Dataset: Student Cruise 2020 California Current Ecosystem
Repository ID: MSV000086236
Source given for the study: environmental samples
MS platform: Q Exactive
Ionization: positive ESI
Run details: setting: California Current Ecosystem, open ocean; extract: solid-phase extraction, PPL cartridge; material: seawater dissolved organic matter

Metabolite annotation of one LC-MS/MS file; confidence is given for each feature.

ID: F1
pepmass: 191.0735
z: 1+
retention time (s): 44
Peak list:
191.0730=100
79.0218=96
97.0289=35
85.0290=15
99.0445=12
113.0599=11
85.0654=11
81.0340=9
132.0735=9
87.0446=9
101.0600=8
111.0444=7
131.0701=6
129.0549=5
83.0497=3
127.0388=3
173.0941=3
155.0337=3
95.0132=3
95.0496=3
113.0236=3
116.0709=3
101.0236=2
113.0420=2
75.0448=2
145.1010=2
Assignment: Level 4: C8H15O3S+.
Peak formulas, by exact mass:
  191.0730 C8H15O3S+ precursor
  131.0701 C6H11O3+
  129.0549 C6H9O3+
  113.0599 C6H9O2+
  111.0444 C6H7O2+
  101.0600 C5H9O2+
  99.0445 C5H7O2+
  97.0289 C5H5O2+
  87.0446 C4H7O2+
  85.0654 C5H9O+
  85.0290 C4H5O2+
  81.0340 C5H5O+
  79.0218 C2H7OS+

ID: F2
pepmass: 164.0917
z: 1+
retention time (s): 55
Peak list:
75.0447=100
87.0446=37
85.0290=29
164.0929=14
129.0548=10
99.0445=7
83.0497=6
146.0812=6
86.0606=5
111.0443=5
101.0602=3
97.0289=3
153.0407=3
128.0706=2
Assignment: The ion is C6H14NO4+. (p = 1.00).
Peak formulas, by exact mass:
  164.0929 C6H14NO4+ precursor
  146.0812 C6H12NO3+
  129.0548 C6H9O3+
  111.0443 C6H7O2+
  99.0445 C5H7O2+
  87.0446 C4H7O2+
  86.0606 C4H8NO+
  85.0290 C4H5O2+
  83.0497 C5H7O+
  75.0447 C3H7O2+

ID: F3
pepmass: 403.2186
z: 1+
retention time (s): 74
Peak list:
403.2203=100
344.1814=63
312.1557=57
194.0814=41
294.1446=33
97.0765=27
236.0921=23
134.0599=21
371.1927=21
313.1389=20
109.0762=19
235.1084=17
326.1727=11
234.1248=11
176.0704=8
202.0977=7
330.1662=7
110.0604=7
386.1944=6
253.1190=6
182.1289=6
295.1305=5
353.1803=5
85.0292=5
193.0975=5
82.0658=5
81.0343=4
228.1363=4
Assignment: Ion C17H31N4O7+; neutral C17H30N4O7, RDBE 5; structure open.
Peak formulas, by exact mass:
  403.2203 C17H31N4O7+ precursor
  386.1944 C17H28N3O7+
  371.1927 C16H27N4O6+
  344.1814 C15H26N3O6+
  330.1662 C14H24N3O6+
  326.1727 C15H24N3O5+
  312.1557 C14H22N3O5+
  295.1305 C14H19N2O5+
  294.1446 C14H20N3O4+
  253.1190 C12H17N2O4+
  234.1248 C14H18O3+•
  202.0977 C11H12N3O+
  194.0814 C10H12NO3+
  193.0975 C10H13N2O2+
  182.1289 C9H16N3O+
  176.0704 C10H10NO2+
  134.0599 C8H8NO+
  110.0604 C6H8NO+
  109.0762 C6H9N2+
  97.0765 C5H9N2+
  85.0292 C4H5O2+
  82.0658 C5H8N+
  81.0343 C5H5O+

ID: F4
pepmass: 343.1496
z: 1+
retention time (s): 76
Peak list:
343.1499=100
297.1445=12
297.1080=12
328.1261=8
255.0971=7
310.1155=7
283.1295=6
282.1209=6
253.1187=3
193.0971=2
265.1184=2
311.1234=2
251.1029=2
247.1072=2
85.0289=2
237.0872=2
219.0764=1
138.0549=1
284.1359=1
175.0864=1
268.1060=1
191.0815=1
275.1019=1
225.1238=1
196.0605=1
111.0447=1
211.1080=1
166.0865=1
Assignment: Likely formula C15H22N2O7 ([M+H]+, ion C15H23N2O7+). (p = 1.00).
Peak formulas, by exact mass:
  343.1499 C15H23N2O7+ precursor
  297.1445 C14H21N2O5+
  297.1080 C13H17N2O6+
  283.1295 C13H19N2O5+
  282.1209 C13H18N2O5+•
  265.1184 C13H17N2O4+
  253.1187 C12H17N2O4+
  251.1029 C12H15N2O4+
  237.0872 C11H13N2O4+
  225.1238 C11H17N2O3+
  211.1080 C10H15N2O3+
  196.0605 C9H10NO4+
  193.0971 C10H13N2O2+
  191.0815 C10H11N2O2+
  175.0864 C10H11N2O+
  166.0865 C9H12NO2+
  138.0549 C7H8NO2+
  111.0447 C6H7O2+
  85.0289 C4H5O2+

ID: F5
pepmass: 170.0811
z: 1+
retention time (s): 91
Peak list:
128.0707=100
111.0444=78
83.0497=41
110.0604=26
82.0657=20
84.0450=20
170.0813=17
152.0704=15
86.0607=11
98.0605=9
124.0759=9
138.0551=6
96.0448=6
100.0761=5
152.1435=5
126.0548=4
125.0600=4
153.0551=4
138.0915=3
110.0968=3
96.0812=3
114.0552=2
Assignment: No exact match. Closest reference: 2-Acetamidophenol, CC(=O)Nc1ccccc1O ([M+H]+ 152.0706), shifted by +18.0106 (+H2O). That gives C8H12NO3+. The link is tentative.
Peak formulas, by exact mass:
  170.0813 C8H12NO3+ precursor
  152.0704 C8H10NO2+
  128.0707 C6H10NO2+
  111.0444 C6H7O2+
  110.0604 C6H8NO+
  100.0761 C5H10NO+
  98.0605 C5H8NO+
  83.0497 C5H7O+
  82.0657 C5H8N+

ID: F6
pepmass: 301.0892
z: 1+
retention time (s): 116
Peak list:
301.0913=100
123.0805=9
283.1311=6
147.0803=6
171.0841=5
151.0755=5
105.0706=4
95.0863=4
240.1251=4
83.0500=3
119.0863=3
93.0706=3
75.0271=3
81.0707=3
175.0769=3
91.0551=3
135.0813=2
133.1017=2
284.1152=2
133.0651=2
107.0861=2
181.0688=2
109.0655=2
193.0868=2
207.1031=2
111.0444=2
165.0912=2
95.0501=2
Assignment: Likely formula C11H18O8 ([M+Na]+, ion C11H18NaO8+). This ion alone may not settle the call. (p = 0.90).
Peak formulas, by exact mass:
  301.0913 C11H18NaO8+ precursor
  165.0912 C10H13O2+
  151.0755 C9H11O2+
  147.0803 C10H11O+
  135.0813 C9H11O+
  133.0651 C9H9O+
  123.0805 C8H11O+
  119.0863 C9H11+
  111.0444 C6H7O2+
  109.0655 C7H9O+
  107.0861 C8H11+
  105.0706 C8H9+
  95.0863 C7H11+
  95.0501 C6H7O+
  93.0706 C7H9+
  91.0551 C7H7+
  83.0500 C5H7O+
  81.0707 C6H9+

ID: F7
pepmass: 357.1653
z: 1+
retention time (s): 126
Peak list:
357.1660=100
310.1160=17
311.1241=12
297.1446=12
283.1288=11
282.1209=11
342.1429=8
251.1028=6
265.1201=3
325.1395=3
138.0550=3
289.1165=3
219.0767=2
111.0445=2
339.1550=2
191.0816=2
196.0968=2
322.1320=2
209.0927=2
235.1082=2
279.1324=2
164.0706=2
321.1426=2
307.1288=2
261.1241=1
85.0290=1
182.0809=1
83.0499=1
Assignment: Best ion formula, uncertain: C16H25N2O7+. (p = 0.55).
Peak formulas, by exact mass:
  357.1660 C16H25N2O7+ precursor
  342.1429 C15H22N2O7+•
  339.1550 C16H23N2O6+
  325.1395 C15H21N2O6+
  311.1241 C14H19N2O6+
  310.1160 C14H18N2O6+•
  307.1288 C15H19N2O5+
  297.1446 C14H21N2O5+
  289.1165 C12H19NO7+•
  283.1288 C13H19N2O5+
  282.1209 C13H18N2O5+•
  265.1201 C13H17N2O4+
  261.1241 C14H17N2O3+
  251.1028 C12H15N2O4+
  235.1082 C12H15N2O3+
  209.0927 C10H13N2O3+
  196.0968 C10H14NO3+
  191.0816 C10H11N2O2+
  182.0809 C9H12NO3+
  164.0706 C9H10NO2+
  138.0550 C7H8NO2+
  111.0445 C6H7O2+
  85.0290 C4H5O2+
  83.0499 C5H7O+

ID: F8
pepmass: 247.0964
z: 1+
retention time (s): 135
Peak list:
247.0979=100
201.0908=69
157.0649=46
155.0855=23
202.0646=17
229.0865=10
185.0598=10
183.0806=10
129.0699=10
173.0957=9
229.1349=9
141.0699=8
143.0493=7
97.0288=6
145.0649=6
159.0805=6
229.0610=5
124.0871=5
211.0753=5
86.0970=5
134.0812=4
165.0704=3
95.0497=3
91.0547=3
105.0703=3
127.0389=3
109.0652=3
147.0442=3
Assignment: The ion is C14H15O4+. (p = 1.00).
Peak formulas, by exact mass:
  247.0979 C14H15O4+ precursor
  229.0865 C14H13O3+
  211.0753 C14H11O2+
  201.0908 C13H13O2+
  185.0598 C12H9O2+
  183.0806 C13H11O+
  173.0957 C12H13O+
  165.0704 C13H9+
  159.0805 C11H11O+
  157.0649 C11H9O+
  155.0855 C12H11+
  145.0649 C10H9O+
  143.0493 C10H7O+
  141.0699 C11H9+
  129.0699 C10H9+
  105.0703 C8H9+
  97.0288 C5H5O2+
  95.0497 C6H7O+
  91.0547 C7H7+
